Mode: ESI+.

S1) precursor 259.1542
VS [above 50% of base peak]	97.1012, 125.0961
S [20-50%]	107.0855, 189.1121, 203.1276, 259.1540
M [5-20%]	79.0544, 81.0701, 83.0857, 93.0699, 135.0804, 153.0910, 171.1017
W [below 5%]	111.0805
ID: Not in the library, but it fragments like Diethyl 2-methyl-3-oxosuccinate (CCOC(=O)C(=O)C(C)C(=O)OCC) offset by +56.0626 = +C4H8. Ion C13H23O5+, neutral C13H22O5. Treat the relationship as a lead only. Retention 6.4 min.
Peak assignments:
- 259.1540 precursor
- 203.1276 C10H19O4+ (loss of C3H4O)
- 153.0910 C9H13O2+
- 135.0804 C9H11O+
- 125.0961 C8H13O+
- 107.0855 C8H11+
- 97.1012 C7H13+
- 93.0699 C7H9+
- 83.0857 C6H11+
- 81.0701 C6H9+
- 79.0544 C6H7+

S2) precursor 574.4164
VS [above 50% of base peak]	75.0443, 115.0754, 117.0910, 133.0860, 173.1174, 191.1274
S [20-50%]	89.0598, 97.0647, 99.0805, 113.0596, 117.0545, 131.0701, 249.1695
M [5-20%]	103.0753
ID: Likely formula C27H56O11 ([M+NH4]+, ion C27H60NO11+). Retention 7.1 min.
Peak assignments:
- 249.1695 C12H25O5+
- 191.1274 C9H19O4+
- 173.1174 C9H17O3+
- 133.0860 C6H13O3+
- 131.0701 C6H11O3+
- 117.0910 C6H13O2+
- 117.0545 C5H9O3+
- 115.0754 C6H11O2+
- 113.0596 C6H9O2+
- 103.0753 C5H11O2+
- 99.0805 C6H11O+
- 97.0647 C6H9O+
- 89.0598 C4H9O2+
- 75.0443 C3H7O2+

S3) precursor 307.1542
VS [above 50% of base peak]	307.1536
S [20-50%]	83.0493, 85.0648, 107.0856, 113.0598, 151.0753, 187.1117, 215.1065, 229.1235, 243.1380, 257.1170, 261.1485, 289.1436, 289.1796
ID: Likely formula C17H22O5 ([M+H]+, ion C17H23O5+). Retention 6.8 min.
Ranked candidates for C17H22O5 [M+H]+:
- Tenulin, CC1CC2OC(=O)C3(C)C2C(OC3(C)O)C2(C)C(=O)C=CC12, p=0.09
- Arnicolide A, CC(=O)OC1C2C(CC(C)C3C=CC(=O)C31C)OC(=O)C2C, p=0.04
- other, p=0.87
Peak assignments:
- 307.1536 precursor
- 289.1436 C17H21O4+ (loss of H2O)
- 261.1485 C16H21O3+ (loss of CH2O2)
- 257.1170 C16H17O3+ (loss of CH6O2)
- 243.1380 C16H19O2+ (loss of CH2O2 + H2O)
- 215.1065 C14H15O2+ (loss of C3H8O3)
- 187.1117 C13H15O+
- 151.0753 C9H11O2+
- 113.0598 C6H9O2+
- 107.0856 C8H11+
- 85.0648 C5H9O+
- 83.0493 C5H7O+

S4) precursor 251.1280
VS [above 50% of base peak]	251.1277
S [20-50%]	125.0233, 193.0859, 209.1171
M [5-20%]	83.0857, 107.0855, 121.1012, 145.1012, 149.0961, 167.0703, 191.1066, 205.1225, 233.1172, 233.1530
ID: Composition C14H19O4+; not identified further. Retention 7.0 min.
Peak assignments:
- 251.1277 precursor
- 233.1172 C14H17O3+ (loss of H2O)
- 209.1171 C12H17O3+ (loss of C2H2O)
- 205.1225 C13H17O2+ (loss of CH2O2)
- 193.0859 C11H13O3+ (loss of C3H6O)
- 191.1066 C12H15O2+ (loss of C2H4O2)
- 167.0703 C9H11O3+ (loss of C5H8O)
- 149.0961 C10H13O+
- 145.1012 C11H13+
- 125.0233 C6H5O3+
- 121.1012 C9H13+
- 107.0855 C8H11+
- 83.0857 C6H11+

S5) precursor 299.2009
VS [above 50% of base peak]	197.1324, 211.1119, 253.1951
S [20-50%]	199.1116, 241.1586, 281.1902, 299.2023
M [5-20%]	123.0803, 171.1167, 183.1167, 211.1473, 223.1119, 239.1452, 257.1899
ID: Composition C20H27O2+; not identified further. Retention 6.6 min.
Peak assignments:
- 299.2023 precursor
- 281.1902 C20H25O+ (loss of H2O)
- 257.1899 C18H25O+ (loss of C2H2O)
- 253.1951 C19H25+ (loss of CH2O2)
- 241.1586 C17H21O+ (loss of C3H6O)
- 211.1473 C16H19+ (loss of C4H8O2)
- 211.1119 C15H15O+ (loss of C5H12O)
- 199.1116 C14H15O+
- 197.1324 C15H17+
- 183.1167 C14H15+
- 171.1167 C13H15+
- 123.0803 C8H11O+

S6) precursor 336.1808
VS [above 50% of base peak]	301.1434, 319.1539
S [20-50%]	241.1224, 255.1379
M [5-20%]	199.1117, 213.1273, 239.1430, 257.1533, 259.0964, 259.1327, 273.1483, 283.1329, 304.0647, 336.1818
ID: Composition C18H26NO5+; not identified further. Retention 7.0 min.
Peak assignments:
- 336.1818 precursor
- 319.1539 C18H23O5+ (loss of NH3)
- 301.1434 C18H21O4+ (loss of H2O + NH3)
- 283.1329 C18H19O3+ (loss of 2 H2O + NH3)
- 273.1483 C17H21O3+ (loss of CH5NO2)
- 259.1327 C16H19O3+ (loss of C2H7NO2)
- 259.0964 C15H15O4+ (loss of C3H11NO)
- 257.1533 C17H21O2+ (loss of CH5NO3)
- 255.1379 C17H19O2+ (loss of CH7NO3)
- 241.1224 C16H17O2+ (loss of C2H9NO3)
- 239.1430 C17H19O+ (loss of CH7NO4)
- 213.1273 C15H17O+
- 199.1117 C14H15O+

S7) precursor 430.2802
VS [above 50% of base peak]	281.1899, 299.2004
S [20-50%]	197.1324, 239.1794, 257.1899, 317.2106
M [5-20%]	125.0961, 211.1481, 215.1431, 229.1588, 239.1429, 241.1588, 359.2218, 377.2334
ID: Likely formula C22H36O7 ([M+NH4]+, ion C22H40NO7+). Likely class: Prenol lipids. Retention 6.8 min.
Peak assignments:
- 377.2334 C22H33O5+ (loss of 2 H2O + NH3)
- 359.2218 C22H31O4+ (loss of H9NO3)
- 317.2106 C20H29O3+
- 299.2004 C20H27O2+
- 281.1899 C20H25O+
- 229.1588 C16H21O+
- 215.1431 C15H19O+
- 211.1481 C16H19+
- 197.1324 C15H17+
- 125.0961 C8H13O+

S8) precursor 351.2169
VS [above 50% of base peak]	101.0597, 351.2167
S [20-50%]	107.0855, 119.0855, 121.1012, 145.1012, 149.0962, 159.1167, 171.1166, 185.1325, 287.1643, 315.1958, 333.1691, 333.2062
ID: Composition C20H31O5+; not identified further. Retention 7.1 min.
Peak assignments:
- 351.2167 precursor
- 333.2062 C20H29O4+ (loss of H2O)
- 315.1958 C20H27O3+ (loss of 2 H2O)
- 287.1643 C18H23O3+ (loss of C2H8O2)
- 185.1325 C14H17+
- 171.1166 C13H15+
- 159.1167 C12H15+
- 149.0962 C10H13O+
- 145.1012 C11H13+
- 121.1012 C9H13+
- 119.0855 C9H11+
- 107.0855 C8H11+
- 101.0597 C5H9O2+

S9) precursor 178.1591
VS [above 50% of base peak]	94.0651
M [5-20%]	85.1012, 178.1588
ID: Likely formula C12H19N ([M+H]+, ion C12H20N+). Retention 6.4 min.
Peak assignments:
- 178.1588 precursor
- 94.0651 C6H8N+ (loss of C6H12)
- 85.1012 C6H13+ (loss of C6H7N)

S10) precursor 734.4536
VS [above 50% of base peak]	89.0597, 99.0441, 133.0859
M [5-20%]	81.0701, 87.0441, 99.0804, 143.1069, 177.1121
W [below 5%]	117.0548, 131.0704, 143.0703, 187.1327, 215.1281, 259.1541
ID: Likely formula C33H64O16 ([M+NH4]+, ion C33H68NO16+). Retention 7.0 min.
Peak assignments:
- 215.1281 C11H19O4+
- 187.1327 C10H19O3+
- 177.1121 C8H17O4+
- 143.1069 C8H15O2+
- 133.0859 C6H13O3+
- 131.0704 C6H11O3+
- 117.0548 C5H9O3+
- 99.0804 C6H11O+
- 99.0441 C5H7O2+
- 89.0597 C4H9O2+
- 87.0441 C4H7O2+
- 81.0701 C6H9+

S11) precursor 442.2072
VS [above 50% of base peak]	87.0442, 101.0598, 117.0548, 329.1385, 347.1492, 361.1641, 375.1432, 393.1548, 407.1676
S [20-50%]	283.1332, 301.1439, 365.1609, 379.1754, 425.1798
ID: Composition C21H32NO9+; not identified further. Retention 6.6 min.
Peak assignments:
- 425.1798 C21H29O9+ (loss of NH3)
- 393.1548 C20H25O8+ (loss of CH7NO)
- 379.1754 C20H27O7+ (loss of CH5NO2)
- 375.1432 C20H23O7+ (loss of CH9NO2)
- 365.1609 C19H25O7+ (loss of C2H7NO2)
- 361.1641 C20H25O6+ (loss of CH7NO3)
- 347.1492 C19H23O6+ (loss of C2H9NO3)
- 329.1385 C19H21O5+
- 301.1439 C18H21O4+
- 283.1332 C18H19O3+
- 117.0548 C5H9O3+
- 101.0598 C5H9O2+
- 87.0442 C4H7O2+

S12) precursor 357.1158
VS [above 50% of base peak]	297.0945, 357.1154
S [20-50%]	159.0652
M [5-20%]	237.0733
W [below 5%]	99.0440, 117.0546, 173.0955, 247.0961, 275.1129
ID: Likely formula C14H22O9 ([M+Na]+, ion C14H22NaO9+). Retention 6.5 min.
Ranked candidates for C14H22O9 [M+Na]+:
- [2-acetyloxy-3-(2,3-diacetyloxypropoxy)propyl] acetate, CC(=O)OCC(COCC(COC(C)=O)OC(C)=O)OC(C)=O, p=0.43
- CC(=O)OCC(COC(C)=O)OCC(COC(C)=O)OC(C)=O, p=0.13
- CC(=O)OCC(COC(C)=O)OC(COC(C)=O)COC(C)=O, p=0.09
- other, p=0.35
Peak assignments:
- 357.1154 precursor
- 297.0945 C12H18NaO7+ (loss of C2H4O2)
- 237.0733 C10H14NaO5+
- 159.0652 C7H11O4+

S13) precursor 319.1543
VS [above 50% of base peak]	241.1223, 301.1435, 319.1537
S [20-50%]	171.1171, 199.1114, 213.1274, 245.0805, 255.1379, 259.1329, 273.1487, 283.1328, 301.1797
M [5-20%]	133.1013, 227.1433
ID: Composition C18H23O5+; not identified further. Retention 7.0 min.
Peak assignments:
- 319.1537 precursor
- 301.1435 C18H21O4+ (loss of H2O)
- 283.1328 C18H19O3+ (loss of 2 H2O)
- 273.1487 C17H21O3+ (loss of CH2O2)
- 259.1329 C16H19O3+ (loss of C2H4O2)
- 255.1379 C17H19O2+ (loss of CH2O2 + H2O)
- 245.0805 C14H13O4+ (loss of C4H10O)
- 241.1223 C16H17O2+ (loss of C2H6O3)
- 227.1433 C16H19O+ (loss of C2H4O4)
- 213.1274 C15H17O+
- 199.1114 C14H15O+
- 171.1171 C13H15+
- 133.1013 C10H13+

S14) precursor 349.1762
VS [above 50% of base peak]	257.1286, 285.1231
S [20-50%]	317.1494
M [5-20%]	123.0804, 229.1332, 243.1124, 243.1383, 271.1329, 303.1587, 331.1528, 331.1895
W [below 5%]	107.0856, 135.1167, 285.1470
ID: Likely formula C18H24N2O5 ([M+H]+, ion C18H25N2O5+). Retention 7.1 min.
Peak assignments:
- 317.1494 C17H21N2O4+ (loss of CH4O)
- 285.1231 C16H17N2O3+ (loss of C2H8O2)
- 271.1329 C17H19O3+ (loss of CH6N2O2)
- 257.1286 C15H17N2O2+ (loss of C3H8O3)
- 243.1383 C16H19O2+
- 243.1124 C14H15N2O2+
- 229.1332 C14H17N2O+
- 135.1167 C10H15+
- 123.0804 C8H11O+
- 107.0856 C8H11+

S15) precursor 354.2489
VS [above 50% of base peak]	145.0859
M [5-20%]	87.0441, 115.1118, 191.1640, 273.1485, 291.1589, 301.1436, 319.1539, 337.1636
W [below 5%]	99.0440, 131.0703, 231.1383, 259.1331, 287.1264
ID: Likely formula C16H32O7 ([M+NH4]+, ion C16H36NO7+). Retention 6.9 min.
Peak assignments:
- 191.1640 C10H23O3+
- 145.0859 C7H13O3+
- 115.1118 C7H15O+
- 87.0441 C4H7O2+

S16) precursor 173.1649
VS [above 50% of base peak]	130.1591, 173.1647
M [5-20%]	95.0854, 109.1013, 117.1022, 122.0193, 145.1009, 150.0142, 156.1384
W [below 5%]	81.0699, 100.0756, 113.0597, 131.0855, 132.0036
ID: Likely formula C9H20N2O ([M+H]+, ion C9H21N2O+). Likely class: Organic carbonic acids and derivatives. Retention 7.2 min.
Ranked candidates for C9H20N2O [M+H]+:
- 1,1-dibutylurea, CCCCN(CCCC)C(N)=O, p=0.37
- other, p=0.63
Peak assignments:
- 173.1647 precursor
- 156.1384 C9H18NO+ (loss of NH3)
- 130.1591 C8H20N+ (loss of HNCO)
- 117.1022 C5H13N2O+ (loss of C4H8)
- 109.1013 C8H13+ (loss of CH8N2O)
- 95.0854 C7H11+ (loss of C2H10N2O)

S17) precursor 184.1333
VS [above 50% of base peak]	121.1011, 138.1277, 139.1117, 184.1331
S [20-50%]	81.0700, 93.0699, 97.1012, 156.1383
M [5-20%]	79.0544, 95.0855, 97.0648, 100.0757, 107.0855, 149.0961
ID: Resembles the [M+H-H2O]+ spectrum of Sebacic acid (O=C(O)CCCCCCCCC(=O)O, m/z 185.1172); the precursor differs by +HN -O. Ion formula C10H18NO2+. Treat the relationship as a lead only. Retention 6.6 min.
Peak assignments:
- 184.1331 precursor
- 156.1383 C9H18NO+ (loss of CO)
- 149.0961 C10H13O+ (loss of H2O + NH3)
- 139.1117 C9H15O+ (loss of CH3NO)
- 138.1277 C9H16N+ (loss of CH2O2)
- 121.1011 C9H13+ (loss of CH5NO2)
- 107.0855 C8H11+ (loss of C2H7NO2)
- 97.1012 C7H13+ (loss of C3H5NO2)
- 97.0648 C6H9O+ (loss of C4H9NO)
- 95.0855 C7H11+ (loss of C3H7NO2)
- 93.0699 C7H9+ (loss of C3H9NO2)
- 81.0700 C6H9+
- 79.0544 C6H7+

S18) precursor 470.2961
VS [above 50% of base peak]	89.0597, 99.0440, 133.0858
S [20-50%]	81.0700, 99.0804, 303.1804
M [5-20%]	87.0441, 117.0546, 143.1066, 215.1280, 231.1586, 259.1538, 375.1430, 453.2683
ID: Likely formula C21H40O10 ([M+NH4]+, ion C21H44NO10+). Retention 6.4 min.
Peak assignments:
- 453.2683 C21H41O10+ (loss of NH3)
- 231.1586 C12H23O4+
- 215.1280 C11H19O4+
- 143.1066 C8H15O2+
- 133.0858 C6H13O3+
- 117.0546 C5H9O3+
- 99.0804 C6H11O+
- 99.0440 C5H7O2+
- 89.0597 C4H9O2+
- 87.0441 C4H7O2+
- 81.0700 C6H9+

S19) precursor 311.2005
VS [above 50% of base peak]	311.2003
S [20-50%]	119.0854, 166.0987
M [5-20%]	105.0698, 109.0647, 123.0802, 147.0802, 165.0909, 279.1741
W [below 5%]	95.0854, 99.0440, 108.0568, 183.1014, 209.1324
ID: Ion formula probably C21H27O2+. Retention 6.9 min.
Peak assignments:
- 311.2003 precursor
- 279.1741 C20H23O+ (loss of CH4O)
- 209.1324 C16H17+
- 166.0987 C10H14O2+•
- 165.0909 C10H13O2+
- 147.0802 C10H11O+
- 123.0802 C8H11O+
- 119.0854 C9H11+
- 109.0647 C7H9O+
- 105.0698 C8H9+
- 99.0440 C5H7O2+
- 95.0854 C7H11+

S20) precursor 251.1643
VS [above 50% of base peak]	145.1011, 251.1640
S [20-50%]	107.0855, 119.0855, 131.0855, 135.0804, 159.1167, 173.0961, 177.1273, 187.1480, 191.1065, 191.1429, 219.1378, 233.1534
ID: Level 3: related to the [M+H-H2O]+ ion of artemisinin, CC1CCC2C(C)C(=O)OC3OC4(C)CCC1C32OO4, with +H2 -O (-13.9793 Da). Ion formula C15H23O3+. Probably a carbonyl reduced to CH2; the site is not known. Treat the relationship as a lead only. Retention 6.7 min.
Peak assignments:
- 251.1640 precursor
- 233.1534 C15H21O2+ (loss of H2O)
- 219.1378 C14H19O2+ (loss of CH4O)
- 191.1429 C13H19O+ (loss of C2H4O2)
- 191.1065 C12H15O2+ (loss of C3H8O)
- 187.1480 C14H19+ (loss of CH2O2 + H2O)
- 177.1273 C12H17O+ (loss of C3H6O2)
- 173.0961 C12H13O+ (loss of C3H10O2)
- 159.1167 C12H15+ (loss of C3H8O3)
- 145.1011 C11H13+
- 135.0804 C9H11O+
- 131.0855 C10H11+
- 119.0855 C9H11+
- 107.0855 C8H11+

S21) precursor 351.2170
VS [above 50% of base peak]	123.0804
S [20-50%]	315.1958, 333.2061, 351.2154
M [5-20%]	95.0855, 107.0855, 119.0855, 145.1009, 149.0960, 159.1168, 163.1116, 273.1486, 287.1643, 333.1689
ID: Composition C20H31O5+; not identified further. Retention 6.7 min.
Peak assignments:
- 351.2154 precursor
- 333.2061 C20H29O4+ (loss of H2O)
- 315.1958 C20H27O3+ (loss of 2 H2O)
- 287.1643 C18H23O3+ (loss of C2H8O2)
- 273.1486 C17H21O3+ (loss of C3H10O2)
- 163.1116 C11H15O+
- 159.1168 C12H15+
- 149.0960 C10H13O+
- 145.1009 C11H13+
- 123.0804 C8H11O+
- 119.0855 C9H11+
- 107.0855 C8H11+
- 95.0855 C7H11+

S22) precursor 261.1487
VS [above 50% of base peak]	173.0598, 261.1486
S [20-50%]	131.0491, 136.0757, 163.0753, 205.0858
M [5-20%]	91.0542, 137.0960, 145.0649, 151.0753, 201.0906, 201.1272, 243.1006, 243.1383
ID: Composition C16H21O3+; not identified further. Retention 6.8 min.
Peak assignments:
- 261.1486 precursor
- 243.1383 C16H19O2+ (loss of H2O)
- 205.0858 C12H13O3+ (loss of C4H8)
- 201.1272 C14H17O+ (loss of C2H4O2)
- 201.0906 C13H13O2+ (loss of C3H8O)
- 173.0598 C11H9O2+ (loss of C5H12O)
- 163.0753 C10H11O2+ (loss of C6H10O)
- 151.0753 C9H11O2+
- 145.0649 C10H9O+
- 137.0960 C9H13O+
- 131.0491 C9H7O+
- 91.0542 C7H7+

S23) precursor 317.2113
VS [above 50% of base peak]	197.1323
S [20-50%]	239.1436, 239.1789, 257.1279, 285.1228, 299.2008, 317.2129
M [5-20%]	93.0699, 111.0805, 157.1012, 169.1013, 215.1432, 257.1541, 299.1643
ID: Composition C20H29O3+; not identified further. Retention 7.1 min.
Peak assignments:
- 317.2129 precursor
- 299.2008 C20H27O2+ (loss of H2O)
- 257.1541 C17H21O2+ (loss of C3H8O)
- 239.1789 C18H23+ (loss of C2H6O3)
- 239.1436 C17H19O+ (loss of C3H10O2)
- 215.1432 C15H19O+
- 197.1323 C15H17+
- 169.1013 C13H13+
- 157.1012 C12H13+
- 111.0805 C7H11O+
- 93.0699 C7H9+

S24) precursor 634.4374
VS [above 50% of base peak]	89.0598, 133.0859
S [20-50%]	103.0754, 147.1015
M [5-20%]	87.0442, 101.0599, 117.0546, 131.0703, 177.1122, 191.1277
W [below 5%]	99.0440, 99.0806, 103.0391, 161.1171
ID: Likely formula C29H60O13 ([M+NH4]+, ion C29H64NO13+). Retention 6.3 min.
Peak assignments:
- 191.1277 C9H19O4+
- 177.1122 C8H17O4+
- 147.1015 C7H15O3+
- 133.0859 C6H13O3+
- 131.0703 C6H11O3+
- 117.0546 C5H9O3+
- 103.0754 C5H11O2+
- 101.0599 C5H9O2+
- 99.0806 C6H11O+
- 89.0598 C4H9O2+
- 87.0442 C4H7O2+

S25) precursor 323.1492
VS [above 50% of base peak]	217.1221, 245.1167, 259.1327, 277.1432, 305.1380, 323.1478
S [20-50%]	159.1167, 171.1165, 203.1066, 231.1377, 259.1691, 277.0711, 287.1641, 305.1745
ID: Likely formula C17H22O6 ([M+H]+, ion C17H23O6+). Retention 6.4 min.
Peak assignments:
- 323.1478 precursor
- 305.1380 C17H21O5+ (loss of H2O)
- 277.1432 C16H21O4+ (loss of CH2O2)
- 259.1327 C16H19O3+ (loss of CH2O2 + H2O)
- 245.1167 C15H17O3+ (loss of C2H6O3)
- 231.1377 C15H19O2+ (loss of C2H4O4)
- 217.1221 C14H17O2+
- 203.1066 C13H15O2+
- 171.1165 C13H15+
- 159.1167 C12H15+

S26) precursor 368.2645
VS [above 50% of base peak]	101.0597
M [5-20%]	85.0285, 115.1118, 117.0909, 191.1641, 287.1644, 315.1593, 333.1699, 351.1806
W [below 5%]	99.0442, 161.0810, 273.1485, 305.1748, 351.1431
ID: Likely formula C17H34O7 ([M+NH4]+, ion C17H38NO7+). Retention 7.2 min.
Peak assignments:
- 191.1641 C10H23O3+
- 117.0909 C6H13O2+
- 115.1118 C7H15O+
- 101.0597 C5H9O2+
- 99.0442 C5H7O2+
- 85.0285 C4H5O2+

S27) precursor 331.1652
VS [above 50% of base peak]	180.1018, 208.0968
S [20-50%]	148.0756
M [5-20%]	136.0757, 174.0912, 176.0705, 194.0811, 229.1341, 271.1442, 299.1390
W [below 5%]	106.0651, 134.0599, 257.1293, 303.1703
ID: Composition C18H23N2O4+; not identified further. Retention 7.0 min.
Peak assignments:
- 303.1703 C17H23N2O3+ (loss of CO)
- 299.1390 C17H19N2O3+ (loss of CH4O)
- 271.1442 C16H19N2O2+ (loss of C2H4O2)
- 229.1341 C14H17N2O+
- 208.0968 C11H14NO3+
- 194.0811 C10H12NO3+
- 180.1018 C10H14NO2+
- 176.0705 C10H10NO2+
- 174.0912 C11H12NO+
- 148.0756 C9H10NO+
- 136.0757 C8H10NO+
- 134.0599 C8H8NO+
- 106.0651 C7H8N+

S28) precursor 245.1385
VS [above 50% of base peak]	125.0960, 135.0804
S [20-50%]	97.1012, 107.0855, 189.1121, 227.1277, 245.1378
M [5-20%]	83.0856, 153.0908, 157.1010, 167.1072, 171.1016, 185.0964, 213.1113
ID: Composition C12H21O5+; not identified further. Retention 6.5 min.
Peak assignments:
- 245.1378 precursor
- 227.1277 C12H19O4+ (loss of H2O)
- 213.1113 C11H17O4+ (loss of CH4O)
- 189.1121 C9H17O4+ (loss of C3H4O)
- 171.1016 C9H15O3+ (loss of C3H6O2)
- 167.1072 C10H15O2+ (loss of C2H6O3)
- 153.0908 C9H13O2+ (loss of C3H8O3)
- 135.0804 C9H11O+
- 125.0960 C8H13O+
- 107.0855 C8H11+
- 97.1012 C7H13+
- 83.0856 C6H11+

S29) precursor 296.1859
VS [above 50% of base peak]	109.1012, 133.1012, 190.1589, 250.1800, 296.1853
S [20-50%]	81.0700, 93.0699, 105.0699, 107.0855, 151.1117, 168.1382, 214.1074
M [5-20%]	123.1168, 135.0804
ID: Composition C16H26NO4+; not identified further. Retention 6.3 min.
Peak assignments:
- 296.1853 precursor
- 250.1800 C15H24NO2+ (loss of CH2O2)
- 214.1074 C10H16NO4+ (loss of C6H10)
- 190.1589 C13H20N+
- 168.1382 C10H18NO+
- 151.1117 C10H15O+
- 135.0804 C9H11O+
- 133.1012 C10H13+
- 123.1168 C9H15+
- 109.1012 C8H13+
- 107.0855 C8H11+
- 105.0699 C8H9+
- 93.0699 C7H9+
- 81.0700 C6H9+

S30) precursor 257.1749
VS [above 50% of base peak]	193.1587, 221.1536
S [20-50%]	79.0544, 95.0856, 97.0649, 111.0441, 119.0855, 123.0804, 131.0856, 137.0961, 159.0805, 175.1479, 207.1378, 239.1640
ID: Composition C14H25O4+; not identified further. Retention 7.2 min.
Peak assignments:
- 239.1640 C14H23O3+ (loss of H2O)
- 221.1536 C14H21O2+ (loss of 2 H2O)
- 207.1378 C13H19O2+ (loss of CH6O2)
- 193.1587 C13H21O+ (loss of CH2O2 + H2O)
- 175.1479 C13H19+ (loss of CH6O4)
- 159.0805 C11H11O+ (loss of C3H14O3)
- 137.0961 C9H13O+
- 131.0856 C10H11+
- 123.0804 C8H11O+
- 119.0855 C9H11+
- 111.0441 C6H7O2+
- 97.0649 C6H9O+
- 95.0856 C7H11+
- 79.0544 C6H7+

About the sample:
Source given for the study: environmental samples
MS platform: Q Exactive
Preparation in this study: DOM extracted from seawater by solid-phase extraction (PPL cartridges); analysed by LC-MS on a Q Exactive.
Sample metadata: setting: coral reef; extract: solid-phase extraction (PPL); material: coral reef seawater dissolved organic matter; method: Q Exactive LC-MS
Data set: DOM - Curacao Coral Reef
Repository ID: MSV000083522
